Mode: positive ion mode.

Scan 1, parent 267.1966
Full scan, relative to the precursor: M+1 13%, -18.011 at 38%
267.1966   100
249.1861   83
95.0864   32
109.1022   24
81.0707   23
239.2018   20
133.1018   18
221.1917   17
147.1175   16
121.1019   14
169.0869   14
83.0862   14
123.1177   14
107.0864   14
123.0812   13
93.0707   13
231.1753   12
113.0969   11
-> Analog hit: FA 18:2;O | [M+H]+ | delta -30.0470 | -C2H6. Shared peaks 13, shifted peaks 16. Ion C16H27O3+, neutral C16H26O3. The link is tentative. Retention time: 14.4 min. Collision energy 25.

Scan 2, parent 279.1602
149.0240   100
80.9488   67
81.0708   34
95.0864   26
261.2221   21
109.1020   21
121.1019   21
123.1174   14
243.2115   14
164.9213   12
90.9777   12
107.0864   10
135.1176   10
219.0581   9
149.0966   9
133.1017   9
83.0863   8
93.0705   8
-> Composition C16H23O4+; not identified further. Estimated probability 1.00. Retention time: 14.4 min. Collision energy 25.

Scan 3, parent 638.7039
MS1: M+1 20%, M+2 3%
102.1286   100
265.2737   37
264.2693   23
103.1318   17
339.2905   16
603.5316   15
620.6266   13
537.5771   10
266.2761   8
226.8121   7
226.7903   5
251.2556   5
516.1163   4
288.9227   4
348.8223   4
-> Unknown. Retention time: 14.4 min. Collision energy 25.

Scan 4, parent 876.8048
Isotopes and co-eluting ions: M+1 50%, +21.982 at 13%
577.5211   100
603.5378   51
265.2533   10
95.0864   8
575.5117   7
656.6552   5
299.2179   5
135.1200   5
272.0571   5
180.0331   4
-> [M+NH4]+ of TG 52:2, C55H102O6 (rule-based lipid annotation). Only the total of carbons and double bonds is known. Retention time: 14.4 min. Collision energy 25.

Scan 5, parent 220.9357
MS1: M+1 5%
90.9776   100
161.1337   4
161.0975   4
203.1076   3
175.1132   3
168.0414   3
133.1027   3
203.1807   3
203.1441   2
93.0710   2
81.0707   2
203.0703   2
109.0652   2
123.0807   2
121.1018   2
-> Unknown. Retention time: 14.4 min. Collision energy 25.

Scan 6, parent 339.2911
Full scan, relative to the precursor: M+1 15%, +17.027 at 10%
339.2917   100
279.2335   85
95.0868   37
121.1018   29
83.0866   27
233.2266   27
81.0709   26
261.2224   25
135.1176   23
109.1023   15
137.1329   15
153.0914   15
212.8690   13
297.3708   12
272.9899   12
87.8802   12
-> Composition C21H39O3+; not identified further. May be an in-source fragment. Estimated probability 1.00. Retention time: 14.5 min. Collision energy 25.

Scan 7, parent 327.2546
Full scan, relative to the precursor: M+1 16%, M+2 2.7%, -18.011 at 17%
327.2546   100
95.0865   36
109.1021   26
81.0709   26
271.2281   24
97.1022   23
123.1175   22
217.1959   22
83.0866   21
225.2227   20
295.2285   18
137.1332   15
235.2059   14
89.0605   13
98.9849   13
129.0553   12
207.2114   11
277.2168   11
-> Composition C19H35O4+; not identified further. Estimated probability 0.98. Retention time: 14.5 min. Collision energy 25.

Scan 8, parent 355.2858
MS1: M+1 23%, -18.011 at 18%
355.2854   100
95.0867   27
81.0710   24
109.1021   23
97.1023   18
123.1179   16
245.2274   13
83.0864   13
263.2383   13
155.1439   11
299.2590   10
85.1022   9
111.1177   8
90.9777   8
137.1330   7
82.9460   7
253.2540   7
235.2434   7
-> Composition C21H39O4+; not identified further. May be an in-source fragment. Estimated probability 1.00. Retention time: 14.5 min. Collision energy 25.

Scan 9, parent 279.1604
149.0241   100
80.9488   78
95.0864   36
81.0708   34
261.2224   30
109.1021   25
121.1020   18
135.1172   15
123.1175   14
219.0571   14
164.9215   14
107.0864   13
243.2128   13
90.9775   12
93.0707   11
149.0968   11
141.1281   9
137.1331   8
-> Composition C16H23O4+; not identified further. Estimated probability 1.00. Retention time: 14.5 min. Collision energy 25.

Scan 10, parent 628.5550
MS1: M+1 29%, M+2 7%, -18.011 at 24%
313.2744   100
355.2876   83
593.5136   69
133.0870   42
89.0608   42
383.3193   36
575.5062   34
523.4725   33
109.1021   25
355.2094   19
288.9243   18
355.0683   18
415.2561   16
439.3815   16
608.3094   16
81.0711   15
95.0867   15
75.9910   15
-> Level 3: TG 34:0 | C37H70O6 | [M+NH4]+. Only the total of carbons and double bonds is known. Retention time: 14.5 min. Collision energy 25.

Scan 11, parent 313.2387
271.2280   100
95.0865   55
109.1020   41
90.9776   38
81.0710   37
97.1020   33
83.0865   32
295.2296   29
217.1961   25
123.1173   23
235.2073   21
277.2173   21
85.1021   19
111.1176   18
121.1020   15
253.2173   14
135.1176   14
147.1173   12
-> Composition C18H33O4+; not identified further. Estimated probability 0.98. Retention time: 14.5 min. Collision energy 25.

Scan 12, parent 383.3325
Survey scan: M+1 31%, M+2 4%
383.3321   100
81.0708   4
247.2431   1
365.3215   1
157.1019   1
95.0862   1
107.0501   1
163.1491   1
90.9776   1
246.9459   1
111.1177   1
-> Composition C27H43O+; not identified further. Likely class: Steroids and steroid derivatives. Estimated probability 1.00. Retention time: 14.6 min. Collision energy 25.

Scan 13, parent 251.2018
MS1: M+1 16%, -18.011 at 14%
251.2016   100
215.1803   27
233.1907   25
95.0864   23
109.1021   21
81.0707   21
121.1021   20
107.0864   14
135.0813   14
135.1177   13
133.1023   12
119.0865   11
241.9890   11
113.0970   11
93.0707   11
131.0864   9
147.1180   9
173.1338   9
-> Composition C16H27O2+; not identified further. Estimated probability 1.00. Retention time: 14.6 min. Collision energy 25.

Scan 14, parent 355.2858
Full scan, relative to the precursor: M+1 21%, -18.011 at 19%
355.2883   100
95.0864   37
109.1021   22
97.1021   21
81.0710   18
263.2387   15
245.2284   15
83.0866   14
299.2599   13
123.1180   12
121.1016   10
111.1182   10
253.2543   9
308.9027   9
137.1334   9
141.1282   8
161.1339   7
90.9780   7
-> Composition C21H39O4+; not identified further. May be an in-source fragment. Estimated probability 0.99. Retention time: 14.6 min. Collision energy 25.

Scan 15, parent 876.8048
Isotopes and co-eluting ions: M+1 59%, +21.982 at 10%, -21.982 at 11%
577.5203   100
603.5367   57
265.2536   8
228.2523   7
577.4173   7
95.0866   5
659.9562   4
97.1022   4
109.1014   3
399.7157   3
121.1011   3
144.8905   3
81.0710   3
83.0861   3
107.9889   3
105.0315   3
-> Level 3: TG 52:2 | C55H102O6 | [M+NH4]+. Only the total of carbons and double bonds is known. Retention time: 14.6 min. Collision energy 25.

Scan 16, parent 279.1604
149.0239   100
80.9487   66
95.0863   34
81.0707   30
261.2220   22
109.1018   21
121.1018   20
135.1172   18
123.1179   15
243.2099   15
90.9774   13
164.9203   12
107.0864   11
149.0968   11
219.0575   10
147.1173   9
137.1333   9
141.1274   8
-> Composition C16H23O4+; not identified further. Estimated probability 0.99. Retention time: 14.7 min. Collision energy 25.

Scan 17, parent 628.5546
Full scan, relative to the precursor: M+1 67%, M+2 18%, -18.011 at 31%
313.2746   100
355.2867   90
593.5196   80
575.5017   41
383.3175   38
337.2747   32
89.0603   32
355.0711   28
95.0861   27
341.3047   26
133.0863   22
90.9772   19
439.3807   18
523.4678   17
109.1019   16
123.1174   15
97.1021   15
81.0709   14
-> triacylglycerol; TG 34:0; C37H70O6; [M+NH4]+. Sum composition; the individual chains are not resolved. Retention time: 14.7 min. Collision energy 25.

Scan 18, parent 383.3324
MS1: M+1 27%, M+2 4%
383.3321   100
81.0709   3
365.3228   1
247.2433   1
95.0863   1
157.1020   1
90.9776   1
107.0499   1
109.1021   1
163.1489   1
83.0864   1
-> Composition C27H43O+; not identified further. Likely class: Steroids and steroid derivatives. Estimated probability 1.00. Retention time: 14.7 min. Collision energy 25.

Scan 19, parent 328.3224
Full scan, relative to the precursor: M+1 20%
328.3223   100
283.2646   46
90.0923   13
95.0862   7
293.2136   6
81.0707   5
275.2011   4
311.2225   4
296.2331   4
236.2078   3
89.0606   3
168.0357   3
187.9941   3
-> Composition C20H42NO2+; not identified further. Estimated probability 0.99. Retention time: 14.7 min. Collision energy 25.
Candidates for C20H41NO2 [M+H]+, with the chance of each: 2-(dimethylamino)ethyl hexadecanoate, CCCCCCCCCCCCCCCC(=O)OCCN(C)C (0.25); 1-(dimethylamino)ethyl hexadecanoate, CCCCCCCCCCCCCCCC(=O)OC(C)N(C)C (0.07); N-ethyl-N-(2-hydroxyethyl)hexadecanamide, CCCCCCCCCCCCCCCC(=O)N(CC)CCO (0.06); other (0.62)

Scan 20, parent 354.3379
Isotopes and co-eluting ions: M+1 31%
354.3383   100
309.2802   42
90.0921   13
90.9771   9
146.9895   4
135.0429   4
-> Composition C22H44NO2+; not identified further. Estimated probability 0.95. Retention time: 14.7 min. Collision energy 25.

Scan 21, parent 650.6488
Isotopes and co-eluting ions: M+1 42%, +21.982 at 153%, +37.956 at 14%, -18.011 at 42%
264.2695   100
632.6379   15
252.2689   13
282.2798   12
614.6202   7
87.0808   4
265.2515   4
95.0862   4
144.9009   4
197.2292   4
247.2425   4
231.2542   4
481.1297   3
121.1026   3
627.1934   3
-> Fragments are those of a ceramide. Mass fits Cer 18:1;O2/24:0, C42H83NO3, as [M+H]+. Double-bond positions are not determined. Retention time: 14.7 min. Collision energy 25.

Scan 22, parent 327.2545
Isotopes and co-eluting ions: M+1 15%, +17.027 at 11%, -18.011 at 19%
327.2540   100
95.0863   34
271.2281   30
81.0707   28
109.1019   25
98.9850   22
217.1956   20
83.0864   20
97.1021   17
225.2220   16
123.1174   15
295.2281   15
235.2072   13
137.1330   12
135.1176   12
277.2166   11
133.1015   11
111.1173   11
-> Composition C19H35O4+; not identified further. Estimated probability 0.97. Retention time: 14.7 min. Collision energy 25.

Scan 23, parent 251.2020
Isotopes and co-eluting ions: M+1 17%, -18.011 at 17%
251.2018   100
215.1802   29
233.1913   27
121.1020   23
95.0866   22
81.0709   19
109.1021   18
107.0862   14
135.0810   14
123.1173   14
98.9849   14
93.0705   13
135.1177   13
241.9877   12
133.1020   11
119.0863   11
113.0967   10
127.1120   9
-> Composition C16H27O2+; not identified further. Estimated probability 1.00. Retention time: 14.7 min. Collision energy 25.

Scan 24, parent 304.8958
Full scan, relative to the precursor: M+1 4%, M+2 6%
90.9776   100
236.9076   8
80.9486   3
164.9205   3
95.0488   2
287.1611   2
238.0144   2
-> Not annotated. Retention time: 14.7 min. Collision energy 25.

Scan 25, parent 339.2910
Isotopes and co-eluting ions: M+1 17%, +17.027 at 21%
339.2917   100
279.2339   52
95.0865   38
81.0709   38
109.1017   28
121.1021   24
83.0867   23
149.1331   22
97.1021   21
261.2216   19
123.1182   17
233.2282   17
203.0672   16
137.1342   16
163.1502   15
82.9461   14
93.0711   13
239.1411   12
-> Composition C21H39O3+; not identified further. May be an in-source fragment. Estimated probability 1.00. Retention time: 14.8 min. Collision energy 25.

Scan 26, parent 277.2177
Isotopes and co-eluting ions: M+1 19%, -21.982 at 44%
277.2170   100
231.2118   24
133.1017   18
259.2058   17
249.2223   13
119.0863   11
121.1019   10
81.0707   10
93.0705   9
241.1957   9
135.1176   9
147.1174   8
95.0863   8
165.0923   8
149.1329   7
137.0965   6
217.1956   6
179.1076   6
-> Composition C18H29O2+; not identified further. Estimated probability 1.00. Retention time: 14.8 min. Collision energy 25.

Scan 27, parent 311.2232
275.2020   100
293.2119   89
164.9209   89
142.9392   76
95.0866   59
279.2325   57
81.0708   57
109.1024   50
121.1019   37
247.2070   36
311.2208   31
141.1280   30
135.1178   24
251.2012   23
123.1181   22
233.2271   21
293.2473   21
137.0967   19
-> Composition C18H31O4+; not identified further. Estimated probability 0.97. Retention time: 14.8 min. Collision energy 25.

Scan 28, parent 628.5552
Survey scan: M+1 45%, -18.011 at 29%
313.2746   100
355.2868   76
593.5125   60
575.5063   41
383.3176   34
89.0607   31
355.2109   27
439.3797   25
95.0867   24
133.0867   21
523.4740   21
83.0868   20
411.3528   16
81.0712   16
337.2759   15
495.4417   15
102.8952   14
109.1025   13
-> triacylglycerol; TG 34:0; C37H70O6; [M+NH4]+. Retention time: 14.8 min. Collision energy 25.

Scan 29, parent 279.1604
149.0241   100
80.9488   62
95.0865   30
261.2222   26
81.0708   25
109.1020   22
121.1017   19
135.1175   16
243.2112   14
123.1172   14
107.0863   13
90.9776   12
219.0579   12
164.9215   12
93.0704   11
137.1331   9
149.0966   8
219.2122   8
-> Composition C16H23O4+; not identified further. Estimated probability 0.97. Retention time: 14.8 min. Collision energy 25.

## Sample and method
Source: Mus musculus
Acquired on: Thermo Q Exactive Plus Orbitrap
Genotype: wild type
Method: positive mode, reversed phase C18
Treatment: high-fat diet
Material: liver
Time: 16 weeks
Sample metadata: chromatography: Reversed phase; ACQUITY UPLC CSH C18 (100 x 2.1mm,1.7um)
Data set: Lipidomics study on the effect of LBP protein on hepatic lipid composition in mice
